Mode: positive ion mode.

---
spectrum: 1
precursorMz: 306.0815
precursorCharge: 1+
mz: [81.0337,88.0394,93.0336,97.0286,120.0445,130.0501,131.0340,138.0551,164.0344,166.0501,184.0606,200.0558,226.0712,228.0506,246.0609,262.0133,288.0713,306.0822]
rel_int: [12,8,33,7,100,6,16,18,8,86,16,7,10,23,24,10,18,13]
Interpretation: Tentative composition C11H16NO9+. This ion alone may not settle the call. Elutes at 2.6 min.
Annotated peaks: 81.0337 C5H5O+ | 88.0394 C3H6NO2+ | 93.0336 C6H5O+ | 97.0286 C5H5O2+ | 120.0445 C7H6NO+ | 130.0501 C5H8NO3+ | 131.0340 C5H7O4+ | 138.0551 C7H8NO2+ | 164.0344 C8H6NO3+ | 166.0501 C8H8NO3+ | 184.0606 C8H10NO4+ | 200.0558 C8H10NO5+ | 226.0712 C10H12NO5+ (CH4O4 lost) | 228.0506 C9H10NO6+ (C2H6O3 lost) | 246.0609 C9H12NO7+ (C2H4O2 lost) | 288.0713 C11H14NO8+ (H2O lost) | 306.0822 C11H16NO9+ (precursor)

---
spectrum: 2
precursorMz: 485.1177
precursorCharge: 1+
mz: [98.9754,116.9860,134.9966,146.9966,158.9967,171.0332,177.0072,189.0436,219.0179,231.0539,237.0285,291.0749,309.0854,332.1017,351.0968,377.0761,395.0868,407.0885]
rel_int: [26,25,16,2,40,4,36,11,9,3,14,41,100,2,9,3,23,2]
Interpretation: Unassigned. Elutes at 2.6 min.

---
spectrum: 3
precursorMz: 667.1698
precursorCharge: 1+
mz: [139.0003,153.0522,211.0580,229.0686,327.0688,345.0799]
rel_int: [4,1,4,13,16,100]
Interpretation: Ion C24H36NaO20+, likely [2M+Na]+ of C12H18O10; structure open. This ion alone may not settle the call. Elutes at 2.7 min.
Annotated peaks: 211.0580 C8H12NaO5+ | 229.0686 C8H14NaO6+ | 327.0688 C12H16NaO9+ | 345.0799 C12H18NaO10+

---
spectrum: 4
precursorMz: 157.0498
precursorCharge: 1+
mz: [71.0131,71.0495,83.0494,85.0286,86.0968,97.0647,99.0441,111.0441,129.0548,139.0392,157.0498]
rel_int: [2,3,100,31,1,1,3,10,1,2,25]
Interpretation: Level 3: related to the [M+H]+ ion of 3,4-dimethoxy-5-hydroxybenzaldehyde, COC(=CO)C(=CCC=O)OC, with -CH4 (-16.0313 Da). That gives C7H8O4 ([M+H]+). The scaffold is a hypothesis. Elutes at 2.7 min.
Annotated peaks: 71.0131 C3H3O2+ (C4H6O2 lost) | 83.0494 C5H7O+ (C2H2O3 lost) | 85.0286 C4H5O2+ (C3H4O2 lost) | 99.0441 C5H7O2+ (C2H2O2 lost) | 111.0441 C6H7O2+ (CH2O2 lost) | 139.0392 C7H7O3+ (H2O lost) | 157.0498 C7H9O4+ (precursor)

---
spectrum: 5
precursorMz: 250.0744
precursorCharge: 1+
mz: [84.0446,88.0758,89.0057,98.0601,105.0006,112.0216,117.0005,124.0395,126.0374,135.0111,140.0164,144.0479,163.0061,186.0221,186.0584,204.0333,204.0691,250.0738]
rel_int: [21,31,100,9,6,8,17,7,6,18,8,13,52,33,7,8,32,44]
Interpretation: Ion C9H16NO5S+, likely [M+H]+ of C9H15NO5S; structure open. Likely class: Carboxylic acids and derivatives. Elutes at 2.7 min.
Annotated peaks: 84.0446 C4H6NO+ | 88.0758 C4H10NO+ | 89.0057 C3H5OS+ | 98.0601 C5H8NO+ | 105.0006 C3H5O2S+ | 112.0216 C5H6NS+ | 117.0005 C4H5O2S+ | 124.0395 C6H6NO2+ | 126.0374 C6H8NS+ | 135.0111 C4H7O3S+ | 140.0164 C6H6NOS+ | 144.0479 C6H10NOS+ | 163.0061 C5H7O4S+ (C4H9NO lost) | 186.0221 C7H8NO3S+ (C2H8O2 lost) | 186.0584 C8H12NO2S+ (CH2O2 + H2O lost) | 204.0333 C7H10NO4S+ (C2H6O lost) | 204.0691 C8H14NO3S+ (CH2O2 lost) | 250.0738 C9H16NO5S+ (precursor)

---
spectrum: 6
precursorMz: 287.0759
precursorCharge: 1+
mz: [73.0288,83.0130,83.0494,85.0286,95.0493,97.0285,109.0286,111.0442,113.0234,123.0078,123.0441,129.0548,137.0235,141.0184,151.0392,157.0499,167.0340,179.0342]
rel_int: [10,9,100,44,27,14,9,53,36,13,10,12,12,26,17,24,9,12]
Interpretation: Tentative composition C12H15O8+. Elutes at 2.7 min.
Annotated peaks: 73.0288 C3H5O2+ | 83.0130 C4H3O2+ | 83.0494 C5H7O+ | 85.0286 C4H5O2+ | 95.0493 C6H7O+ | 97.0285 C5H5O2+ | 109.0286 C6H5O2+ | 111.0442 C6H7O2+ | 113.0234 C5H5O3+ | 123.0441 C7H7O2+ | 129.0548 C6H9O3+ | 137.0235 C7H5O3+ | 141.0184 C6H5O4+ | 151.0392 C8H7O3+ | 157.0499 C7H9O4+ | 167.0340 C8H7O4+ | 179.0342 C9H7O4+

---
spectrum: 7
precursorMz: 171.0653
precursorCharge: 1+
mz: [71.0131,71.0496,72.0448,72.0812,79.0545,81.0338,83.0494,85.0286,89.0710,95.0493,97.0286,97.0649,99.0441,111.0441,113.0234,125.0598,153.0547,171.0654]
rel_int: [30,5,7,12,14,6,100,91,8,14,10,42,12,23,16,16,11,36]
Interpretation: The ion is C8H11O4+. Elutes at 2.7 min.
Annotated peaks: 71.0131 C3H3O2+ | 71.0496 C4H7O+ | 79.0545 C6H7+ (C2H4O4 lost) | 81.0338 C5H5O+ (C3H6O3 lost) | 83.0494 C5H7O+ (C3H4O3 lost) | 85.0286 C4H5O2+ (C4H6O2 lost) | 95.0493 C6H7O+ (C2H4O3 lost) | 97.0286 C5H5O2+ (C3H6O2 lost) | 97.0649 C6H9O+ (C2H2O3 lost) | 99.0441 C5H7O2+ (C3H4O2 lost) | 111.0441 C6H7O2+ (C2H4O2 lost) | 113.0234 C5H5O3+ (C3H6O lost) | 125.0598 C7H9O2+ (CH2O2 lost) | 153.0547 C8H9O3+ (H2O lost) | 171.0654 C8H11O4+ (precursor)

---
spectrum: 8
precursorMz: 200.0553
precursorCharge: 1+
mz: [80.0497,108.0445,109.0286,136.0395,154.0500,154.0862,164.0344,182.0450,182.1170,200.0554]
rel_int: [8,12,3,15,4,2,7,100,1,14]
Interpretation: Ion C8H10NO5+, likely [M+H]+ of C8H9NO5; structure open. Elutes at 2.8 min.
Candidates for C8H9NO5 [M+H]+, with the chance of each: 3-hydroxy-4,5-bis(hydroxymethyl)pyridine-2-carboxylic acid, O=C(O)c1ncc(CO)c(CO)c1O 0.14 | none of these 0.86
Annotated peaks: 80.0497 C5H6N+ | 108.0445 C6H6NO+ (C2H4O4 lost) | 136.0395 C7H6NO2+ (CH2O2 + H2O lost) | 154.0500 C7H8NO3+ (CH2O2 lost) | 164.0344 C8H6NO3+ (2 H2O lost) | 182.0450 C8H8NO4+ (H2O lost) | 200.0554 C8H10NO5+ (precursor)

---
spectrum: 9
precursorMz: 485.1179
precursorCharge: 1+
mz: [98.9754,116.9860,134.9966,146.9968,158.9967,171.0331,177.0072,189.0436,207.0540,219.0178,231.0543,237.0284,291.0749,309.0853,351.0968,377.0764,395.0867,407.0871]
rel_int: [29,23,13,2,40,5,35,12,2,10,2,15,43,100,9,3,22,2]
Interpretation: No confident match or formula. Elutes at 2.8 min.

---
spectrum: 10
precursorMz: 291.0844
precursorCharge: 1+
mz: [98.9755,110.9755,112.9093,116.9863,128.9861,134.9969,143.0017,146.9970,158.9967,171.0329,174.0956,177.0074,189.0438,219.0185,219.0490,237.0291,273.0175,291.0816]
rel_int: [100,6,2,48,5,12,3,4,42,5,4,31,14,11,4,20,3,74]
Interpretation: Unassigned. Elutes at 2.9 min.

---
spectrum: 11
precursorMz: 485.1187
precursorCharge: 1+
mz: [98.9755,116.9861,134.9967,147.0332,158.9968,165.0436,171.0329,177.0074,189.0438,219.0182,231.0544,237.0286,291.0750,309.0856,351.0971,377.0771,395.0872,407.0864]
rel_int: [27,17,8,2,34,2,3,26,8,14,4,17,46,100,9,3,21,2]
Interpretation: No confident match or formula. Elutes at 3.0 min.

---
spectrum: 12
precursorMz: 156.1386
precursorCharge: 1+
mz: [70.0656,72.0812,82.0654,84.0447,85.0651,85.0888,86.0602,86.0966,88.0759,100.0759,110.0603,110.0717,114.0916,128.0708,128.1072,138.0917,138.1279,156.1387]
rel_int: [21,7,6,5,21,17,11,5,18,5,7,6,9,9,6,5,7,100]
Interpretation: The ion is C9H18NO+. Elutes at 3.1 min.
Annotated peaks: 70.0656 C4H8N+ (C5H10O lost) | 72.0812 C4H10N+ (C5H8O lost) | 82.0654 C5H8N+ (C4H10O lost) | 84.0447 C4H6NO+ (C5H12 lost) | 85.0651 C5H9O+ (C4H9N lost) | 86.0602 C4H8NO+ (C5H10 lost) | 86.0966 C5H12N+ (C4H6O lost) | 88.0759 C4H10NO+ (C5H8 lost) | 100.0759 C5H10NO+ (C4H8 lost) | 114.0916 C6H12NO+ (C3H6 lost) | 128.1072 C7H14NO+ (C2H4 lost) | 138.1279 C9H16N+ (H2O lost) | 156.1387 C9H18NO+ (precursor)

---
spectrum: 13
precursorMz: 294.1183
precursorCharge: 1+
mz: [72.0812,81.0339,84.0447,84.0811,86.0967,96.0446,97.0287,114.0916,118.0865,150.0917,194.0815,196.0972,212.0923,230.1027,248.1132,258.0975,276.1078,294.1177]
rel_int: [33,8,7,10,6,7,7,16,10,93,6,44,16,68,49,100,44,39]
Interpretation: Ion C11H20NO8+, likely [M+H]+ of C11H19NO8; structure open. Likely class: Carboxylic acids and derivatives. Elutes at 3.1 min.
Candidates for C11H19NO8 [M+H]+, with the chance of each: CC(C)C(NC(=O)C1OC(O)C(O)C(O)C1O)C(=O)O (in silico) 0.17 | CC(C)C(NC(=O)C(O)C(O)C(O)C(O)C=O)C(=O)O (in silico) 0.03 | none of these 0.80
Annotated peaks: 72.0812 C4H10N+ | 81.0339 C5H5O+ | 84.0447 C4H6NO+ | 84.0811 C5H10N+ | 86.0967 C5H12N+ | 96.0446 C5H6NO+ | 97.0287 C5H5O2+ | 114.0916 C6H12NO+ | 118.0865 C5H12NO2+ | 150.0917 C9H12NO+ | 194.0815 C10H12NO3+ | 196.0972 C10H14NO3+ (CH6O5 lost) | 212.0923 C10H14NO4+ (CH6O4 lost) | 230.1027 C10H16NO5+ (CH2O2 + H2O lost) | 248.1132 C10H18NO6+ (CH2O2 lost) | 258.0975 C11H16NO6+ (2 H2O lost) | 276.1078 C11H18NO7+ (H2O lost) | 294.1177 C11H20NO8+ (precursor)

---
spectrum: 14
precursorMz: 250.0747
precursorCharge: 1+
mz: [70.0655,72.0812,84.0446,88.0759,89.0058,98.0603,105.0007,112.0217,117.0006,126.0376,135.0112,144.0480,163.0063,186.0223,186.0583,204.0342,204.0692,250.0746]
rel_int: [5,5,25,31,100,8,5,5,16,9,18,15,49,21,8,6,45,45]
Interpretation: Ion C9H16NO5S+, likely [M+H]+ of C9H15NO5S; structure open. Likely class: Carboxylic acids and derivatives. Elutes at 3.3 min.
Annotated peaks: 70.0655 C4H8N+ | 72.0812 C4H10N+ | 84.0446 C4H6NO+ | 88.0759 C4H10NO+ | 89.0058 C3H5OS+ | 98.0603 C5H8NO+ | 105.0007 C3H5O2S+ | 112.0217 C5H6NS+ | 117.0006 C4H5O2S+ | 126.0376 C6H8NS+ | 135.0112 C4H7O3S+ | 144.0480 C6H10NOS+ | 163.0063 C5H7O4S+ (C4H9NO lost) | 186.0223 C7H8NO3S+ (C2H8O2 lost) | 186.0583 C8H12NO2S+ (CH2O2 + H2O lost) | 204.0692 C8H14NO3S+ (CH2O2 lost) | 250.0746 C9H16NO5S+ (precursor)

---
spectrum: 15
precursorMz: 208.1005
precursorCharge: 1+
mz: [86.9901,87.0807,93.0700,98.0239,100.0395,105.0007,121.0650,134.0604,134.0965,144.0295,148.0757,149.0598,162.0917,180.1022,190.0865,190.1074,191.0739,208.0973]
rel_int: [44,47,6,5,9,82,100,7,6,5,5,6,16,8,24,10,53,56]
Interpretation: Unassigned. Elutes at 3.5 min.

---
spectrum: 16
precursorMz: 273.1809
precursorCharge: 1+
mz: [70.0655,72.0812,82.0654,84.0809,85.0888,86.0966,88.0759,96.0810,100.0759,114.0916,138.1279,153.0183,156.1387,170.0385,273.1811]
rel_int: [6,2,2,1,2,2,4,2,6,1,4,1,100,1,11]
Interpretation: Ion C13H25N2O4+, likely [M+H]+ of C13H24N2O4; structure open. Likely class: Carboxylic acids and derivatives. Elutes at 3.7 min.
Annotated peaks: 70.0655 C4H8N+ | 88.0759 C4H10NO+ | 100.0759 C5H10NO+ | 156.1387 C9H18NO+ | 273.1811 C13H25N2O4+ (precursor)

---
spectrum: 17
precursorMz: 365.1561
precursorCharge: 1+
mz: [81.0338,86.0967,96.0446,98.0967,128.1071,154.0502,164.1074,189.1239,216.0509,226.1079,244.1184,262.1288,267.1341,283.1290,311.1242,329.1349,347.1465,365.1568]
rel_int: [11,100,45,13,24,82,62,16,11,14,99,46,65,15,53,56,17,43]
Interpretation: Ion C14H25N2O9+, likely [M+H]+ of C14H24N2O9; structure open. Likely class: Carboxylic acids and derivatives. Elutes at 3.7 min.
Candidates for C14H24N2O9 [M+H]+, with the chance of each: CC(C)CC(NC(=O)C1OC(O)C(O)C(O)C1O)C(=O)NCC(=O)O (in silico) 0.15 | none of these 0.85
Annotated peaks: 81.0338 C5H5O+ | 86.0967 C5H12N+ | 96.0446 C5H6NO+ | 98.0967 C6H12N+ | 128.1071 C7H14NO+ | 154.0502 C7H8NO3+ | 164.1074 C10H14NO+ | 189.1239 C8H17N2O3+ | 216.0509 C8H10NO6+ | 226.1079 C11H16NO4+ | 244.1184 C11H18NO5+ | 262.1288 C11H20NO6+ | 267.1341 C13H19N2O4+ (CH6O5 lost) | 283.1290 C13H19N2O5+ (CH6O4 lost) | 311.1242 C14H19N2O6+ (3 H2O lost) | 329.1349 C14H21N2O7+ (2 H2O lost) | 347.1465 C14H23N2O8+ (H2O lost) | 365.1568 C14H25N2O9+ (precursor)

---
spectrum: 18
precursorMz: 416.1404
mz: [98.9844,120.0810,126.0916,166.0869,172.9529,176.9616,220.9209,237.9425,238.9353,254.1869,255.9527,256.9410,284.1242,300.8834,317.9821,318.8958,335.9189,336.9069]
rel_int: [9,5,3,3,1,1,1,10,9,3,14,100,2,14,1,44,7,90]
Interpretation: Unassigned. Elutes at 3.8 min.

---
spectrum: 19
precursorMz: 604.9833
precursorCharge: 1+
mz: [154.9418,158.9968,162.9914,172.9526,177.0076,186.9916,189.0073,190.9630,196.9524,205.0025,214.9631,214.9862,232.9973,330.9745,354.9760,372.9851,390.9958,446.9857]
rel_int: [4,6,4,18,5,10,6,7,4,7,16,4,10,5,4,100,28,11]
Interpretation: No confident match or formula. Elutes at 3.8 min.

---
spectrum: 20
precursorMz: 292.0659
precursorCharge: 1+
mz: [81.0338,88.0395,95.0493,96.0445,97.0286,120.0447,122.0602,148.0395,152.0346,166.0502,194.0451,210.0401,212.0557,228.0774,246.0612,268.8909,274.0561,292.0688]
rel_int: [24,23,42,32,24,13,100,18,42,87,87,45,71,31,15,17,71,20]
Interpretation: Precursor ion composition C10H14NO9+; no structure assigned. Elutes at 4.0 min.
Annotated peaks: 81.0338 C5H5O+ | 88.0395 C3H6NO2+ | 95.0493 C6H7O+ | 96.0445 C5H6NO+ | 97.0286 C5H5O2+ | 120.0447 C7H6NO+ | 122.0602 C7H8NO+ | 148.0395 C8H6NO2+ | 152.0346 C7H6NO3+ | 166.0502 C8H8NO3+ | 194.0451 C9H8NO4+ (CH6O5 lost) | 210.0401 C9H8NO5+ (CH6O4 lost) | 212.0557 C9H10NO5+ (CH4O4 lost) | 246.0612 C9H12NO7+ (CH2O2 lost) | 274.0561 C10H12NO8+ (H2O lost) | 292.0688 C10H14NO9+ (precursor)

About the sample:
Organism: Solanum lycopersicum
Acquired on: Q Exactive
Study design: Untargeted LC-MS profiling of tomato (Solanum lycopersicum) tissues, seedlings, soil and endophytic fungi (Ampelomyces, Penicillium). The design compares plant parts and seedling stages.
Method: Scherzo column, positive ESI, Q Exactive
Material: Locular Tissue
Extract: methanol-water (1:1)
Project: Tomato Endophyte Positive Mode
MassIVE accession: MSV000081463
